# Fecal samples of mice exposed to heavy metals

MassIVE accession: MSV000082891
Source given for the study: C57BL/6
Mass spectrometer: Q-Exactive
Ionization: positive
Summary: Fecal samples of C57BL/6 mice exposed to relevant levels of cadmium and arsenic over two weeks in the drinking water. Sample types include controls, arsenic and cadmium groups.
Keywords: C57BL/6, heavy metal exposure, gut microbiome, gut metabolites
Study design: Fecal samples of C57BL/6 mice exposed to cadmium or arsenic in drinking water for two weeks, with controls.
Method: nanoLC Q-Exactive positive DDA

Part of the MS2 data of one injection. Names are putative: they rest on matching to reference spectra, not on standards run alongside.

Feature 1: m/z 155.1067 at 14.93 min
m/z: 55.0552 height: 5.9 annotation: C4H7+
m/z: 57.0345 height: 4.7 annotation: C3H5O+ (loss of C6H10O)
m/z: 57.0708 height: 5.4 annotation: C4H9+ (loss of C5H6O2)
m/z: 67.0551 height: 66.8 annotation: C5H7+ (loss of C4H8O2)
m/z: 69.0707 height: 9.9 annotation: C5H9+ (loss of C4H6O2)
m/z: 71.0136 height: 8.1 annotation: C3H3O2+ (loss of C6H12)
m/z: 71.0499 height: 12.3 annotation: C4H7O+ (loss of C5H8O)
m/z: 79.0550 height: 4.2 annotation: C6H7+ (loss of C3H8O2)
m/z: 81.0342 height: 7.6 annotation: C5H5O+ (loss of C4H10O)
m/z: 81.0706 height: 38.8 annotation: C6H9+ (loss of C3H6O2)
m/z: 83.0861 height: 4.2 annotation: C6H11+ (loss of C3H4O2)
m/z: 85.0654 height: 5.0 annotation: C5H9O+ (loss of C4H6O)
m/z: 93.0705 height: 10.6 annotation: C7H9+ (loss of C2H6O2)
m/z: 95.0498 height: 11.8 annotation: C6H7O+ (loss of C3H8O)
m/z: 95.0861 height: 45.5 annotation: C7H11+ (loss of C2H4O2)
m/z: 97.0653 height: 9.4 annotation: C6H9O+ (loss of C3H6O)
m/z: 99.0446 height: 8.2 annotation: C5H7O2+ (loss of C4H8)
m/z: 109.0655 height: 9.9 annotation: C7H9O+ (loss of C2H6O)
m/z: 109.1016 height: 100.0 annotation: C8H13+ (loss of CH2O2)
m/z: 111.0808 height: 4.0 annotation: C7H11O+ (loss of C2H4O)
m/z: 113.0602 height: 4.6 annotation: C6H9O2+ (loss of C3H6)
m/z: 119.0860 height: 4.1 annotation: C9H11+ (loss of 2 H2O)
m/z: 124.0760 height: 5.2
m/z: 125.0844 height: 8.1
m/z: 126.0871 height: 7.2
m/z: 137.0963 height: 20.5 annotation: C9H13O+ (loss of H2O)
m/z: 137.1328 height: 6.3
Result: C9H15O2+; most likely C9H14O2 as [M+H]+. No structure assigned.
Structure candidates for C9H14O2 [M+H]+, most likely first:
5-pent-1-enyloxolan-2-one, CCCC=CC1CCC(=O)O1 (21%)
something else (79%)

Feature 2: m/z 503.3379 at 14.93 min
m/z: 81.0706 height: 46.0 annotation: C6H9+
m/z: 95.0861 height: 93.5 annotation: C7H11+
m/z: 107.0861 height: 62.5 annotation: C8H11+
m/z: 109.1017 height: 70.0 annotation: C8H13+
m/z: 119.0859 height: 67.4 annotation: C9H11+
m/z: 121.1016 height: 61.9 annotation: C9H13+
m/z: 123.1172 height: 36.9
m/z: 133.1014 height: 53.9 annotation: C10H13+
m/z: 135.1172 height: 43.7 annotation: C10H15+
m/z: 145.1015 height: 62.7 annotation: C11H13+
m/z: 147.1171 height: 62.2 annotation: C11H15+
m/z: 159.1171 height: 82.6 annotation: C12H15+
m/z: 161.1328 height: 91.9 annotation: C12H17+
m/z: 171.1172 height: 38.6 annotation: C13H15+
m/z: 173.1328 height: 99.2 annotation: C13H17+
m/z: 175.1485 height: 89.4 annotation: C13H19+
m/z: 185.1328 height: 49.4 annotation: C14H17+
m/z: 187.1487 height: 100.0 annotation: C14H19+
m/z: 189.1644 height: 46.3 annotation: C14H21+
m/z: 199.1486 height: 44.9 annotation: C15H19+
m/z: 201.1643 height: 81.2 annotation: C15H21+
m/z: 203.1437 height: 38.8
m/z: 203.1796 height: 36.3
m/z: 217.1590 height: 39.8
m/z: 221.1539 height: 76.6 annotation: C14H21O2+
m/z: 233.1539 height: 69.6
m/z: 247.1696 height: 47.9 annotation: C16H23O2+
m/z: 421.3110 height: 72.6 annotation: C29H41O2+ (loss of CH6O4)
Result: Tentative: ilexgeninA (C30H46O6, [M+H]+), C1(C)CCC2(C(=O)O)CCC3(C)C(=CCC4C5(C)CCC(O)C(C)(C(=O)O)C5CCC43C)C2C1(C)O, or a close isomer.

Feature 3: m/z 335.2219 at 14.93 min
m/z: 81.0705 height: 85.4 annotation: C6H9+
m/z: 93.0706 height: 51.2 annotation: C7H9+
m/z: 95.0862 height: 100.0 annotation: C7H11+
m/z: 107.0863 height: 62.9 annotation: C8H11+
m/z: 109.0653 height: 44.1 annotation: C7H9O+
m/z: 109.1017 height: 90.1 annotation: C8H13+
m/z: 119.0861 height: 78.3 annotation: C9H11+
m/z: 121.0286 height: 73.4 annotation: C7H5O2+
m/z: 121.1015 height: 60.8 annotation: C9H13+
m/z: 123.0810 height: 59.6 annotation: C8H11O+
m/z: 125.0964 height: 42.1 annotation: C8H13O+
m/z: 133.1014 height: 80.2 annotation: C10H13+
m/z: 135.1173 height: 46.9 annotation: C10H15+
m/z: 145.1015 height: 52.8 annotation: C11H13+
m/z: 147.1173 height: 67.9 annotation: C11H15+
m/z: 149.0236 height: 47.5 annotation: C8H5O3+
m/z: 151.0755 height: 45.4 annotation: C9H11O2+
m/z: 151.1123 height: 48.9 annotation: C10H15O+
m/z: 159.1174 height: 57.6 annotation: C12H15+
m/z: 165.0916 height: 55.5 annotation: C10H13O2+
m/z: 171.1163 height: 46.2
m/z: 203.1070 height: 51.5 annotation: C13H15O2+
m/z: 253.1954 height: 49.8 annotation: C19H25+ (loss of CH6O4)
m/z: 271.2061 height: 50.4 annotation: C19H27O+ (loss of CH2O2 + H2O)
m/z: 299.2011 height: 95.2 annotation: C20H27O2+ (loss of 2 H2O)
m/z: 317.1747 height: 78.4
m/z: 317.2124 height: 49.8 annotation: C20H29O3+ (loss of H2O)
m/z: 335.2223 height: 95.3 annotation: precursor
Result: C20H31O4+; most likely C20H30O4 as [M+H]+. No structure assigned.

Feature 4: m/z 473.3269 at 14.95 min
m/z: 81.0706 height: 32.0 annotation: C6H9+
m/z: 83.0498 height: 27.7
m/z: 95.0861 height: 50.7 annotation: C7H11+
m/z: 105.0703 height: 22.9 annotation: C8H9+
m/z: 107.0860 height: 35.4 annotation: C8H11+
m/z: 109.1016 height: 39.4 annotation: C8H13+
m/z: 119.0860 height: 64.5 annotation: C9H11+
m/z: 121.1016 height: 35.6 annotation: C9H13+
m/z: 133.1014 height: 58.5 annotation: C10H13+
m/z: 135.1169 height: 27.4 annotation: C10H15+
m/z: 145.1015 height: 35.6 annotation: C11H13+
m/z: 147.1172 height: 36.3 annotation: C11H15+
m/z: 149.0962 height: 28.5 annotation: C10H13O+
m/z: 149.1327 height: 23.9 annotation: C11H17+
m/z: 159.1172 height: 69.2 annotation: C12H15+
m/z: 161.1328 height: 100.0 annotation: C12H17+
m/z: 163.1487 height: 24.4 annotation: C12H19+
m/z: 171.1171 height: 24.4 annotation: C13H15+
m/z: 173.1329 height: 96.5 annotation: C13H17+
m/z: 175.1485 height: 65.2 annotation: C13H19+
m/z: 185.1325 height: 29.9 annotation: C14H17+
m/z: 187.1485 height: 52.5 annotation: C14H19+
m/z: 189.1644 height: 44.3 annotation: C14H21+
m/z: 199.1485 height: 35.9
m/z: 221.1533 height: 22.2
m/z: 409.3127 height: 31.0 annotation: C28H41O2+ (loss of CH2O2 + H2O)
m/z: 427.3214 height: 40.6 annotation: C28H43O3+ (loss of CH2O2)
m/z: 437.3064 height: 23.0 annotation: C29H41O3+ (loss of 2 H2O)
Result: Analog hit: Platanic acid | CC(=O)C1CCC2(C(=O)O)CCC3(C)C(CCC4C5(C)CCC(O)C(C)(C)C5CCC43C)C12 | [M+H]+ | delta +13.9793 | +O -H2. Likely C29H44O5, observed as [M+H]+. Reads as CH2 oxidized to a carbonyl. The link is tentative.

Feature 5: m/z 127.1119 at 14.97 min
m/z: 57.0345 height: 7.3 annotation: C3H5O+ (loss of C5H10)
m/z: 57.0708 height: 7.7 annotation: C4H9+ (loss of C4H6O)
m/z: 67.0551 height: 30.1 annotation: C5H7+ (loss of C3H8O)
m/z: 69.0708 height: 27.5 annotation: C5H9+ (loss of C3H6O)
m/z: 71.0500 height: 17.6 annotation: C4H7O+ (loss of C4H8)
m/z: 79.0549 height: 9.0 annotation: C6H7+ (loss of C2H8O)
m/z: 81.0343 height: 5.3
m/z: 81.0706 height: 48.2 annotation: C6H9+ (loss of C2H6O)
m/z: 83.0501 height: 4.4 annotation: C5H7O+ (loss of C3H8)
m/z: 85.0655 height: 17.5 annotation: C5H9O+ (loss of C3H6)
m/z: 109.0291 height: 7.3
m/z: 109.0652 height: 18.5
m/z: 109.1016 height: 100.0 annotation: C8H13+ (loss of H2O)
m/z: 127.1121 height: 10.4 annotation: precursor
Result: Composition C8H15O+; not identified further.

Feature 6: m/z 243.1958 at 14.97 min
m/z: 57.0708 height: 9.2 annotation: C4H9+
m/z: 69.0707 height: 12.2 annotation: C5H9+
m/z: 81.0706 height: 31.2 annotation: C6H9+
m/z: 83.0861 height: 12.4 annotation: C6H11+
m/z: 85.0654 height: 17.6 annotation: C5H9O+
m/z: 86.0971 height: 8.4
m/z: 95.0861 height: 33.7 annotation: C7H11+
m/z: 97.1017 height: 20.3 annotation: C7H13+
m/z: 99.0810 height: 26.5 annotation: C6H11O+
m/z: 107.0861 height: 8.9 annotation: C8H11+
m/z: 109.1016 height: 100.0 annotation: C8H13+
m/z: 111.0808 height: 7.5 annotation: C7H11O+
m/z: 113.0965 height: 11.4 annotation: C7H13O+
m/z: 119.0860 height: 10.8
m/z: 121.1015 height: 8.4 annotation: C9H13+
m/z: 123.1172 height: 25.9 annotation: C9H15+
m/z: 125.0964 height: 12.7 annotation: C8H13O+
m/z: 127.1121 height: 79.6 annotation: C8H15O+
m/z: 133.1014 height: 11.3
m/z: 135.1172 height: 8.7
m/z: 137.0965 height: 6.4
m/z: 147.1171 height: 11.5
m/z: 149.1329 height: 16.3
m/z: 151.1120 height: 12.2
m/z: 179.1800 height: 12.5
m/z: 189.1642 height: 38.5
m/z: 207.1748 height: 43.6 annotation: C14H23O+ (loss of 2 H2O)
m/z: 225.1851 height: 25.1 annotation: C14H25O2+ (loss of H2O)
Result: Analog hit: 12-Hydroxy lauric acid | O=C(O)CCCCCCCCCCCO | [M+H-H2O]+ | delta +44.0262 | +C2H4O. Ion formula C14H27O3+. The formula is firmer than the structure.

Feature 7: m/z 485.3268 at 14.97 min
m/z: 95.0861 height: 69.1 annotation: C7H11+
m/z: 107.0860 height: 45.0 annotation: C8H11+
m/z: 109.1017 height: 46.3 annotation: C8H13+
m/z: 119.0859 height: 49.5 annotation: C9H11+
m/z: 121.1015 height: 41.5 annotation: C9H13+
m/z: 133.1016 height: 36.8 annotation: C10H13+
m/z: 135.1172 height: 30.8 annotation: C10H15+
m/z: 145.1015 height: 55.3 annotation: C11H13+
m/z: 147.1171 height: 46.1 annotation: C11H15+
m/z: 159.1173 height: 58.2 annotation: C12H15+
m/z: 161.1326 height: 60.7 annotation: C12H17+
m/z: 163.1485 height: 32.2 annotation: C12H19+
m/z: 173.1328 height: 84.4 annotation: C13H17+
m/z: 175.1485 height: 73.7 annotation: C13H19+
m/z: 185.1329 height: 31.3 annotation: C14H17+
m/z: 187.1486 height: 100.0 annotation: C14H19+
m/z: 189.1643 height: 40.6 annotation: C14H21+
m/z: 199.1485 height: 38.2 annotation: C15H19+
m/z: 201.1644 height: 94.3 annotation: C15H21+
m/z: 203.1801 height: 29.2 annotation: C15H23+
m/z: 219.1384 height: 29.9 annotation: C14H19O2+
m/z: 221.1539 height: 45.3
m/z: 233.1539 height: 64.8 annotation: C15H21O2+
m/z: 247.1698 height: 41.4
m/z: 393.3170 height: 35.8
m/z: 421.3113 height: 77.9 annotation: C29H41O2+ (loss of CH2O2 + H2O)
m/z: 439.3220 height: 57.1
m/z: 449.3069 height: 35.7 annotation: C30H41O3+ (loss of 2 H2O)
Result: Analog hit: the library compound | C=C(C)C1CCC2(C(=O)O)CCC3(C)C(CCC4C5(C)CCC(=O)C(C)(C)C5C(O)CC43C)C12 | [M+H]+ | delta +13.9793 | +O -H2. Formula C30H44O5, [M+H]+. Likely change: CH2 oxidized to a carbonyl. The scaffold is a hypothesis.

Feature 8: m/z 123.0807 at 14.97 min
m/z: 67.0551 height: 15.9 annotation: C5H7+ (loss of C3H4O)
m/z: 79.0185 height: 2.9 annotation: C5H3O+ (loss of C3H8)
m/z: 79.0550 height: 25.3 annotation: C6H7+ (loss of C2H4O)
m/z: 81.0706 height: 46.7 annotation: C6H9+ (loss of C2H2O)
m/z: 95.0498 height: 17.6 annotation: C6H7O+ (loss of C2H4)
m/z: 95.0861 height: 18.4 annotation: C7H11+ (loss of CO)
m/z: 105.0343 height: 4.8
m/z: 123.0809 height: 100.0 annotation: precursor
Result: C8H11O+; most likely C8H10O as [M+H]+. No structure assigned.
Structure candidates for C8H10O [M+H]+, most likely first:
4-Ethylphenol, CCc1ccc(O)cc1 (7%)
1-Phenylethanol, CC(O)c1ccccc1 (7%)
2-Ethylphenol, CCc1ccccc1O (4%)
2-Methylbenzyl alcohol, Cc1ccccc1CO (3%)
something else (79%)
